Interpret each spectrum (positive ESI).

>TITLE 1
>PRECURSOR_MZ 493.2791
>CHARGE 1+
1) 79.054 (61) = C6H7+
2) 81.069 (92) = C6H9+
3) 85.028 (110) = C4H5O2+
4) 91.038 (85) = C3H7O3+
5) 91.053 (67) = C7H7+
6) 93.069 (100) = C7H9+
7) 95.085 (107) = C7H11+
8) 97.028 (75) = C5H5O2+
9) 105.069 (79) = C8H9+
10) 107.085 (83) = C8H11+
11) 109.100 (48) = C8H13+
12) 117.069 (45) = C9H9+
13) 119.085 (113) = C9H11+
14) 121.101 (100) = C9H13+
15) 127.039 (63) = C6H7O3+
16) 131.085 (102) = C10H11+
17) 133.101 (114) = C10H13+
18) 135.116 (58) = C10H15+
19) 145.100 (80) = C11H13+
20) 147.116 (71) = C11H15+
21) 157.100 (45) = C12H13+
22) 159.116 (70) = C12H15+
23) 161.095 (43) = C11H13O+
24) 161.132 (56) = C12H17+
25) 173.131 (67) = C13H17+
26) 331.227 (100)
27) 475.269 (76)
28) 493.275 (1000) = C27H41O8+ precursor
//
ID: The ion is C27H41O8+. Retention time: 8.1 min.

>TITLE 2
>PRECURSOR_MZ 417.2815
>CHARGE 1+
1) 69.069 (8)
2) 81.069 (8)
3) 97.064 (8)
4) 107.084 (9)
5) 109.100 (9)
6) 115.074 (11)
7) 119.085 (12)
8) 121.101 (14)
9) 125.095 (9)
10) 133.100 (8)
11) 135.116 (9)
12) 137.095 (8)
13) 145.100 (11)
14) 147.116 (17) = C11H15+
15) 159.115 (11)
16) 161.132 (11)
17) 163.111 (8)
18) 173.132 (11)
19) 255.210 (124)
20) 273.220 (355) = C19H29O+
21) 285.257 (10)
22) 339.231 (10)
23) 367.227 (12)
24) 381.239 (14)
25) 385.195 (12)
26) 399.211 (11)
27) 399.257 (15)
28) 417.281 (1000) = C20H42NaO7+ precursor
//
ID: Likely formula C20H42O7 ([M+Na]+, ion C20H42NaO7+). This ion alone may not settle the call. Retention time: 8.6 min.

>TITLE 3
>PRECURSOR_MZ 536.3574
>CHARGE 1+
1) 86.096 (34)
2) 104.106 (1000) = C5H14NO+
3) 105.110 (40)
4) 132.101 (346) = C6H14NO2+
5) 178.107 (105) = C7H16NO4+
6) 536.356 (920) = C30H50NO7+ precursor
//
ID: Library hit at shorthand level: *OCC(O)COC(OCC[N+](C)(C)C)C(=O)O with * = one 20:5 acyl chain | C30H49NO7 | [M+H]+. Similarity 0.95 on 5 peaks. Retention time: 8.7 min.

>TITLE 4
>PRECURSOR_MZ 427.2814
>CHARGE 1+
1) 81.069 (49) = C6H9+
2) 89.059 (49)
3) 95.085 (63) = C7H11+
4) 109.101 (77) = C8H13+
5) 119.086 (35) = C9H11+
6) 121.064 (53) = C8H9O+
7) 121.101 (50) = C9H13+
8) 123.081 (38) = C8H11O+
9) 123.117 (40) = C9H15+
10) 133.086 (56)
11) 133.100 (43) = C10H13+
12) 135.117 (47) = C10H15+
13) 145.101 (38) = C11H13+
14) 147.117 (38) = C11H15+
15) 149.096 (32)
16) 159.117 (44) = C12H15+
17) 161.131 (39) = C12H17+
18) 163.148 (38)
19) 165.090 (59) = C10H13O2+
20) 173.133 (33) = C13H17+
21) 201.163 (96) = C15H21+
22) 219.174 (39)
23) 391.261 (34)
24) 409.233 (35)
25) 409.273 (78)
26) 409.310 (46)
27) 409.345 (46)
28) 427.282 (1000) = C25H40NaO4+ precursor
//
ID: [M+Na]+ of C25H40O4: methyl (3alpha)-3-hydroxy-12-oxocholan-24-oate, COC(=O)CCC(C)C1CCC2C3CCC4CC(O)CCC4(C)C3CC(=O)C12C, or an isomer much like it. This ion alone may not settle the call. Retention time: 9.5 min.

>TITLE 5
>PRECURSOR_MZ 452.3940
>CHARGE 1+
1) 50.914 (45)
2) 57.954 (59)
3) 60.959 (52)
4) 71.085 (132) = C5H11+
5) 80.050 (53)
6) 84.066 (63)
7) 85.100 (155) = C6H13+
8) 89.059 (1000)
9) 90.062 (63)
10) 97.101 (60) = C7H13+
11) 103.074 (50) = C5H11O2+
12) 115.124 (50)
13) 133.085 (890)
14) 135.116 (64) = C10H15+
15) 148.086 (160)
16) 151.096 (142) = C6H15O4+
17) 151.110 (52) = C10H15O+
18) 168.822 (52)
19) 169.847 (52)
20) 171.115 (60) = C13H15+
21) 177.112 (244)
22) 183.159 (56)
23) 213.206 (57)
24) 227.025 (51)
25) 235.757 (51)
26) 239.147 (350) = C10H23O6+
27) 420.295 (87)
28) 434.304 (126)
//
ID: Likely formula C24H50O6 ([M+NH4]+, ion C24H54NO6+). Retention time: 10.7 min.
Chance of each structure for C24H50O6 [M+NH4]+: CCCCCCCCCCCCCCOCCOCCOCCOCCOCCO, p=30%; CCCCCCCCCCCCC(C)OCCOCCOCCOCCOCCO (in silico), p=6%; CCCCCCCCCCCC(CC)OCCOCCOCCOCCOCCO (in silico), p=3%; something else, p=61%

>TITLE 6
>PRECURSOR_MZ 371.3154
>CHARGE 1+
1) 89.059 (1000)
2) 91.057 (53)
3) 93.122 (41)
4) 95.085 (50) = C7H11+
5) 101.060 (101) = C5H9O2+
6) 103.854 (40)
7) 107.021 (53)
8) 107.071 (85) = C4H11O3+
9) 109.101 (72) = C8H13+
10) 129.054 (263) = C6H9O3+
11) 130.087 (44)
12) 133.085 (879)
13) 135.040 (46)
14) 135.873 (45)
15) 147.065 (456) = C6H11O4+
16) 149.132 (50) = C11H17+
17) 175.149 (47)
18) 177.113 (153)
19) 182.833 (41)
20) 212.191 (42)
21) 213.858 (41)
22) 223.172 (47)
23) 225.127 (44)
24) 283.319 (187)
25) 301.329 (129)
26) 325.255 (45)
27) 353.284 (61)
28) 361.004 (74)
//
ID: Likely formula C22H42O4 ([M+H]+, ion C22H43O4+). Retention time: 11.3 min.

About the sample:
Source given for the study: environmental samples
Instrument: LTQ Orbitrap Elite
Sample: site: Imperial Beach; latitude and longitude as deposited: 32.58 N, 117.13 W; setting: surf zone; method: LC-MS/MS positive mode, LTQ Orbitrap Elite; extract: PPL solid-phase extraction; material: seawater or river water
Dataset: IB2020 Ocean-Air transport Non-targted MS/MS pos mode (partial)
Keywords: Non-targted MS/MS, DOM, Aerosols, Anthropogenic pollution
